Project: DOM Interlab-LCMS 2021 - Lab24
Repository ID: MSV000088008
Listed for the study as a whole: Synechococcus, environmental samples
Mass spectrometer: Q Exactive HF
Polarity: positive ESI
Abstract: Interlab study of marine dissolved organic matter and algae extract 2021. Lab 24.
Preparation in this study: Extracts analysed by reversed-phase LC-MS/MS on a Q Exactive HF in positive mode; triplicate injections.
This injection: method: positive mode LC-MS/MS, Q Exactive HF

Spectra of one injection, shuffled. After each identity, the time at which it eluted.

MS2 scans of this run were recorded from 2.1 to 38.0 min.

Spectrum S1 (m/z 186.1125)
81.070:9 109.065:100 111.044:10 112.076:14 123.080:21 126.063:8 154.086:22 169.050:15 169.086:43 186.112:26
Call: The ion is C9H16NO3+. Eluted at 10.86 min.
Annotated peaks: 81.070 C6H9+ (C3H7NO3 lost); 109.065 C7H9O+ (C2H7NO2 lost); 111.044 C6H7O2+ (C3H9NO lost); 123.080 C8H11O+ (CH5NO2 lost); 154.086 C8H12NO2+ (CH4O lost); 169.086 C9H13O3+ (NH3 lost); 186.112 precursor

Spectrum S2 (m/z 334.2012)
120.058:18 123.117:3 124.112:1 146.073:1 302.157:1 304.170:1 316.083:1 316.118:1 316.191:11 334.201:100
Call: C19H28NO4+; most likely C19H27NO4 as [M+H]+. No structure assigned. Eluted at 10.60 min.
Candidates for C19H27NO4 [M+H]+, with the chance of each: Drotebanol, COc1ccc2c(c1OC)C13CCN(C)C(C2)C1(O)CCC(O)C3 0.38; none of these 0.62
Annotated peaks: 120.058 C8H8O+•; 123.117 C9H15+; 124.112 C8H14N+; 316.191 C19H26NO3+ (H2O lost); 334.201 precursor

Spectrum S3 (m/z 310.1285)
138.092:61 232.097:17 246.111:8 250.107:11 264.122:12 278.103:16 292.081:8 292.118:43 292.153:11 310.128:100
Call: The ion is C15H20NO6+. Eluted at 11.18 min.
Annotated peaks: 138.092 C8H12NO+ (C7H8O5 lost); 232.097 C13H14NO3+ (C2H6O3 lost); 250.107 C13H16NO4+ (C2H4O2 lost); 278.103 C14H16NO5+ (CH4O lost); 292.118 C15H18NO5+ (H2O lost); 310.128 precursor

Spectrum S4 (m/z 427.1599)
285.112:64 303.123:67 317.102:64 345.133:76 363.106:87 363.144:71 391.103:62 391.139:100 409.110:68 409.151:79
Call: C20H27O10+; most likely C20H26O10 as [M+H]+. No structure assigned. Eluted at 11.46 min.
Annotated peaks: 285.112 C17H17O4+ (C3H10O6 lost); 303.123 C17H19O5+ (C3H8O5 lost); 317.102 C17H17O6+ (C3H10O4 lost); 345.133 C19H21O6+ (CH6O4 lost); 363.144 C19H23O7+ (CH2O2 + H2O lost); 391.139 C20H23O8+ (2 H2O lost)

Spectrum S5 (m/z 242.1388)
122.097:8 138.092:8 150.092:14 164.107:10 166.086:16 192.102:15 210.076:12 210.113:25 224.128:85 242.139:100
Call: C12H20NO4+; most likely C12H19NO4 as [M+H]+. No structure assigned. Eluted at 11.19 min.
Annotated peaks: 122.097 C8H12N+ (C4H8O4 lost); 138.092 C8H12NO+ (C4H8O3 lost); 150.092 C9H12NO+ (C3H8O3 lost); 164.107 C10H14NO+ (C2H6O3 lost); 166.086 C9H12NO2+ (C3H8O2 lost); 192.102 C11H14NO2+ (CH6O2 lost); 210.113 C11H16NO3+ (CH4O lost); 224.128 C12H18NO3+ (H2O lost); 242.139 precursor

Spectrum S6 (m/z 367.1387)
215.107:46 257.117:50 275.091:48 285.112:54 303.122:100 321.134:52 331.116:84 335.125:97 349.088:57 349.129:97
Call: C18H23O8+; most likely C18H22O8 as [M+H]+. No structure assigned. Eluted at 10.55 min.
Annotated peaks: 215.107 C14H15O2+ (C4H8O6 lost); 257.117 C16H17O3+ (C2H6O5 lost); 285.112 C17H17O4+ (CH6O4 lost); 303.122 C17H19O5+ (CH2O2 + H2O lost); 321.134 C17H21O6+ (CH2O2 lost); 349.129 C18H21O7+ (H2O lost)

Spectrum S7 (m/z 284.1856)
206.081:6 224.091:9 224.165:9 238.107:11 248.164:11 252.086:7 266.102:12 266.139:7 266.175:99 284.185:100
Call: The ion is C15H26NO4+. Eluted at 10.70 min.
Annotated peaks: 224.165 C13H22NO2+ (C2H4O2 lost); 248.164 C15H22NO2+ (2 H2O lost); 266.175 C15H24NO3+ (H2O lost); 284.185 precursor

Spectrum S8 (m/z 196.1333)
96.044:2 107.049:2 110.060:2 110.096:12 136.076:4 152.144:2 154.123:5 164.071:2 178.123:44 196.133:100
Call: The ion is C11H18NO2+. Eluted at 11.74 min.
Annotated peaks: 96.044 C5H6NO+ (C6H12O lost); 107.049 C7H7O+ (C4H11NO lost); 110.060 C6H8NO+ (C5H10O lost); 110.096 C7H12N+ (C4H6O2 lost); 136.076 C8H10NO+ (C3H8O lost); 152.144 C10H18N+ (CO2 lost); 154.123 C9H16NO+ (C2H2O lost); 178.123 C11H16NO+ (H2O lost); 196.133 precursor

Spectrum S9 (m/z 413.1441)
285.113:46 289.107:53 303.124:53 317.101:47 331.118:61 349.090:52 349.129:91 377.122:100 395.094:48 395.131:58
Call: Formula only (level 4): C19H24O10, [M+H]+. Eluted at 10.57 min.
Annotated peaks: 285.113 C17H17O4+ (C2H8O6 lost); 289.107 C16H17O5+ (C3H8O5 lost); 303.124 C17H19O5+ (C2H6O5 lost); 331.118 C18H19O6+ (CH6O4 lost); 349.129 C18H21O7+ (CH2O2 + H2O lost); 377.122 C19H21O8+ (2 H2O lost)

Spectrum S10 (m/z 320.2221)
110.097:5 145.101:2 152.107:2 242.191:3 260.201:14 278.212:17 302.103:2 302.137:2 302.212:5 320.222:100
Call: The ion is C19H30NO3+. Eluted at 11.21 min.
Annotated peaks: 110.097 C7H12N+; 145.101 C11H13+ (C8H17NO3 lost); 152.107 C9H14NO+ (C10H16O2 lost); 242.191 C17H24N+ (C2H6O3 lost); 260.201 C17H26NO+ (C2H4O2 lost); 278.212 C17H28NO2+ (C2H2O lost); 302.212 C19H28NO2+ (H2O lost); 320.222 precursor

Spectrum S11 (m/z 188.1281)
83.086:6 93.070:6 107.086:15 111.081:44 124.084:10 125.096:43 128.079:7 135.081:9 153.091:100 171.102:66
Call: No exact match. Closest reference: gamma-Octanolactone, CCCCC1CCC(=O)O1 ([M+NH4]+ 160.1332), shifted by +27.9949 (+CO). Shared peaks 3, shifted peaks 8. Ion C9H18NO3+, neutral C9H14O3. The formula is firmer than the structure. Eluted at 10.85 min.
Annotated peaks: 83.086 C6H11+ (C3H7NO3 lost); 107.086 C8H11+ (CH7NO3 lost); 111.081 C7H11O+ (C2H7NO2 lost); 125.096 C8H13O+ (CH5NO2 lost); 135.081 C9H11O+ (2 H2O + NH3 lost); 153.091 C9H13O2+ (H2O + NH3 lost); 171.102 C9H15O3+ (NH3 lost)

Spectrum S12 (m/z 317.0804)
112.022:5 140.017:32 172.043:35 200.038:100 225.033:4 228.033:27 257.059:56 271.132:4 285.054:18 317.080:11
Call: C12H17N2O6S+; most likely C12H16N2O6S as [M+H]+. No structure assigned. Likely class: Carboxylic acids and derivatives. Eluted at 11.61 min.
Candidates for C12H16N2O6S [M+H]+, with the chance of each: COC(=O)CNC(=O)C1CSC2(C(=O)OC)CCC(=O)N12 (in silico) 0.11; none of these 0.89
Annotated peaks: 112.022 C5H6NS+; 140.017 C6H6NOS+ (C6H11NO5 lost); 172.043 C7H10NO2S+ (C5H7NO4 lost); 200.038 C8H10NO3S+ (C4H7NO3 lost); 225.033 C9H9N2O3S+ (C3H8O3 lost); 228.033 C9H10NO4S+ (C3H7NO2 lost); 257.059 C10H13N2O4S+ (C2H4O2 lost); 285.054 C11H13N2O5S+ (CH4O lost); 317.080 precursor

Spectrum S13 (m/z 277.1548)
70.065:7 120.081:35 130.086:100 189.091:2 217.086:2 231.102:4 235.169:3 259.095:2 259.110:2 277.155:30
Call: C15H21N2O3+; most likely C15H20N2O3 as [M+H]+. No structure assigned. Likely class: Carboxylic acids and derivatives. Eluted at 10.76 min.
Candidates for C15H20N2O3 [M+H]+, with the chance of each: COC(=O)C1CCCN1C(=O)C(N)Cc1ccccc1 (in silico) 0.14; none of these 0.86
Annotated peaks: 70.065 C4H8N+; 120.081 C8H10N+ (C7H11NO3 lost); 130.086 C6H12NO2+ (C9H9NO lost); 277.155 precursor

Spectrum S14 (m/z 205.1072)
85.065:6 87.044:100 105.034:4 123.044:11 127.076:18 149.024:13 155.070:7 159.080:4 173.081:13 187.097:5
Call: C9H17O5+; most likely C9H16O5 as [M+H]+. No structure assigned. Eluted at 11.18 min.
Annotated peaks: 85.065 C5H9O+ (C4H8O4 lost); 87.044 C4H7O2+ (C5H10O3 lost); 105.034 C7H5O+ (C2H12O4 lost); 123.044 C7H7O2+ (C2H10O3 lost); 127.076 C7H11O2+ (C2H6O3 lost); 155.070 C8H11O3+ (CH6O2 lost); 173.081 C8H13O4+ (CH4O lost); 187.097 C9H15O4+ (H2O lost)

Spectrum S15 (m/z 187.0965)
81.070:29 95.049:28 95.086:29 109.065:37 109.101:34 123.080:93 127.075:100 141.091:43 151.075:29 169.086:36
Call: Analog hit: Hydroxyphenyllactic acid | O=C(O)C(O)Cc1ccc(O)cc1 | [M+H]+ | delta +4.0313 | +H4. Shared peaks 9, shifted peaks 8. So [M+H]+ of C9H14O4. The formula is firmer than the structure. Eluted at 10.88 min.
Annotated peaks: 81.070 C6H9+ (C3H6O4 lost); 95.049 C6H7O+ (C3H8O3 lost); 95.086 C7H11+ (C2H4O4 lost); 109.065 C7H9O+ (C2H6O3 lost); 109.101 C8H13+ (CH2O4 lost); 123.080 C8H11O+ (CH2O2 + H2O lost); 127.075 C7H11O2+ (C2H4O2 lost); 141.091 C8H13O2+ (CH2O2 lost); 151.075 C9H11O2+ (2 H2O lost); 169.086 C9H13O3+ (H2O lost)

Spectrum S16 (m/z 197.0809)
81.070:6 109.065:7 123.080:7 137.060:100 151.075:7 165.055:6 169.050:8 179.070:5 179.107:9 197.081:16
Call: C10H13O4+; most likely C10H12O4 as [M+H]+. No structure assigned. Eluted at 11.33 min.
Annotated peaks: 81.070 C6H9+ (C4H4O4 lost); 109.065 C7H9O+ (C3H4O3 lost); 123.080 C8H11O+ (C2H2O3 lost); 137.060 C8H9O2+ (C2H4O2 lost); 151.075 C9H11O2+ (CH2O2 lost); 165.055 C9H9O3+ (CH4O lost); 169.050 C8H9O4+ (C2H4 lost); 179.070 C10H11O3+ (H2O lost); 197.081 precursor

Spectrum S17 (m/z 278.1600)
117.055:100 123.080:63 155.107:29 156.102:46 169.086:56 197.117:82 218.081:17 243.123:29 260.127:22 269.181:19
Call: The ion is C12H24NO6+. Eluted at 11.03 min.
Annotated peaks: 117.055 C5H9O3+ (C7H15NO3 lost); 123.080 C8H11O+ (C4H13NO5 lost); 155.107 C9H15O2+ (C3H9NO4 lost); 156.102 C8H14NO2+ (C4H10O4 lost); 169.086 C9H13O3+ (C3H11NO3 lost); 197.117 C11H17O3+ (CH7NO3 lost); 243.123 C12H19O5+ (H2O + NH3 lost)

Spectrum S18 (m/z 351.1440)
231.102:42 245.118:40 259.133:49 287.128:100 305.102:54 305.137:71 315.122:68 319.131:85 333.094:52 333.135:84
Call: C18H23O7+; most likely C18H22O7 as [M+H]+. No structure assigned. Eluted at 11.58 min.
Annotated peaks: 231.102 C14H15O3+ (C4H8O4 lost); 245.118 C15H17O3+ (C3H6O4 lost); 259.133 C16H19O3+ (C2H4O4 lost); 287.128 C17H19O4+ (CH2O2 + H2O lost); 305.102 C16H17O6+ (C2H6O lost)

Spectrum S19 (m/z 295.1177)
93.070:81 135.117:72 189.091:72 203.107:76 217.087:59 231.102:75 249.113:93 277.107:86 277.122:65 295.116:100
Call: The ion is C15H19O6+. Eluted at 10.82 min.
Annotated peaks: 93.070 C7H9+; 135.117 C10H15+ (C5H4O6 lost); 189.091 C12H13O2+ (C3H6O4 lost); 203.107 C13H15O2+ (C2H4O4 lost); 217.087 C13H13O3+ (C2H6O3 lost); 231.102 C14H15O3+ (CH2O2 + H2O lost); 249.113 C14H17O4+ (CH2O2 lost); 277.107 C15H17O5+ (H2O lost); 295.116 precursor

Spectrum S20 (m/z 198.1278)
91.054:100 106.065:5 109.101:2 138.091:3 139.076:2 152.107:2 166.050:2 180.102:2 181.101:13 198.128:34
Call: The ion is C14H16N+. Eluted at 10.99 min.
Annotated peaks: 91.054 C7H7+ (C7H9N lost); 106.065 C7H8N+ (C7H8 lost); 181.101 C14H13+ (NH3 lost); 198.128 precursor

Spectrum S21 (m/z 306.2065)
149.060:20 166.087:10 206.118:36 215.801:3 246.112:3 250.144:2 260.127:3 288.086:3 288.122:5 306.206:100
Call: C18H28NO3+; most likely C18H27NO3 as [M+H]+. No structure assigned. Eluted at 11.14 min.
Candidates for C18H27NO3 [M+H]+, with the chance of each: CC1(C)CC(O)CC(C)(C)N1CCOC(=O)c1ccccc1 (in silico) 0.13; none of these 0.87
Annotated peaks: 149.060 C9H9O2+ (C9H19NO lost); 166.087 C9H12NO2+ (C9H16O lost); 206.118 C12H16NO2+ (C6H12O lost); 250.144 C14H20NO3+ (C4H8 lost); 306.206 precursor

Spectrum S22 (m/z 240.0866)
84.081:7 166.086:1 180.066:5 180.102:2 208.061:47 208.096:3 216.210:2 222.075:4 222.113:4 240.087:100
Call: C11H14NO5+; most likely C11H13NO5 as [M+H]+. No structure assigned. Eluted at 10.61 min.
Annotated peaks: 84.081 C5H10N+ (C6H4O5 lost); 180.066 C9H10NO3+ (C2H4O2 lost); 208.061 C10H10NO4+ (CH4O lost); 222.075 C11H12NO4+ (H2O lost); 240.087 precursor

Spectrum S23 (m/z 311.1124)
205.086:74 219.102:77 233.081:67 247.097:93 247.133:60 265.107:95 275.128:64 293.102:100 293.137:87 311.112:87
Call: C15H19O7+; most likely C15H18O7 as [M+H]+. No structure assigned. Eluted at 11.76 min.
Annotated peaks: 205.086 C12H13O3+ (C3H6O4 lost); 219.102 C13H15O3+ (C2H4O4 lost); 233.081 C13H13O4+ (C2H6O3 lost); 247.097 C14H15O4+ (CH2O2 + H2O lost); 265.107 C14H17O5+ (CH2O2 lost); 293.102 C15H17O6+ (H2O lost); 311.112 precursor

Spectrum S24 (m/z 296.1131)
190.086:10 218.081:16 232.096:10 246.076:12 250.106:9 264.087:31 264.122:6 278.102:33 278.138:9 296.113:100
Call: The ion is C14H18NO6+. Eluted at 11.62 min.
Annotated peaks: 190.086 C11H12NO2+ (C3H6O4 lost); 218.081 C12H12NO3+ (C2H6O3 lost); 232.096 C13H14NO3+ (CH2O2 + H2O lost); 246.076 C13H12NO4+ (CH6O2 lost); 264.087 C13H14NO5+ (CH4O lost); 278.102 C14H16NO5+ (H2O lost); 296.113 precursor

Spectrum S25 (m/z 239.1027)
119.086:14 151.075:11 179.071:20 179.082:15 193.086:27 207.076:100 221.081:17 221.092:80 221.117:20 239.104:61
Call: C11H15N2O4+; most likely C11H14N2O4 as [M+H]+. No structure assigned. Eluted at 11.24 min.
Annotated peaks: 119.086 C9H11+ (C2H4N2O4 lost); 151.075 C9H11O2+ (C2H4N2O2 lost); 179.071 C10H11O3+ (CH4N2O lost); 179.082 C9H11N2O2+ (C2H4O2 lost); 207.076 C10H11N2O3+ (CH4O lost); 221.092 C11H13N2O3+ (H2O lost); 239.104 precursor

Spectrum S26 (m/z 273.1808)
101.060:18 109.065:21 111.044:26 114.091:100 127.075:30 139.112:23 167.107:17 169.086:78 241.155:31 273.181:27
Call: C13H25N2O4+; most likely C13H24N2O4 as [M+H]+. No structure assigned. Likely class: Fatty Acyls. Eluted at 10.68 min.
Annotated peaks: 101.060 C5H9O2+ (C8H16N2O2 lost); 109.065 C7H9O+ (C6H16N2O3 lost); 111.044 C6H7O2+ (C7H18N2O2 lost); 114.091 C6H12NO+ (C7H13NO3 lost); 127.075 C7H11O2+ (C6H14N2O2 lost); 139.112 C9H15O+ (C4H10N2O3 lost); 167.107 C10H15O2+ (C3H10N2O2 lost); 169.086 C9H13O3+ (C4H12N2O lost); 241.155 C12H21N2O3+ (CH4O lost); 273.181 precursor

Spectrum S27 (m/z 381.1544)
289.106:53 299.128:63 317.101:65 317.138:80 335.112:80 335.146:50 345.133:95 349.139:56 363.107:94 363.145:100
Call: C19H25O8+; most likely C19H24O8 as [M+H]+. No structure assigned. Eluted at 11.85 min.
Annotated peaks: 299.128 C18H19O4+ (CH6O4 lost); 317.101 C17H17O6+ (C2H8O2 lost); 317.138 C18H21O5+ (CH2O2 + H2O lost); 335.112 C17H19O7+ (C2H6O lost); 345.133 C19H21O6+ (2 H2O lost); 363.145 C19H23O7+ (H2O lost)

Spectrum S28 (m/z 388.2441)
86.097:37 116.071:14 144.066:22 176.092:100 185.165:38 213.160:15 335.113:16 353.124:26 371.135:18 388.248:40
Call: C18H34N3O6+; most likely C18H33N3O6 as [M+H]+. No structure assigned. Eluted at 10.72 min.
Annotated peaks: 86.097 C5H12N+; 116.071 C5H10NO2+; 144.066 C6H10NO3+; 176.092 C7H14NO4+; 185.165 C10H21N2O+; 213.160 C11H21N2O2+ (C7H13NO4 lost); 388.248 precursor
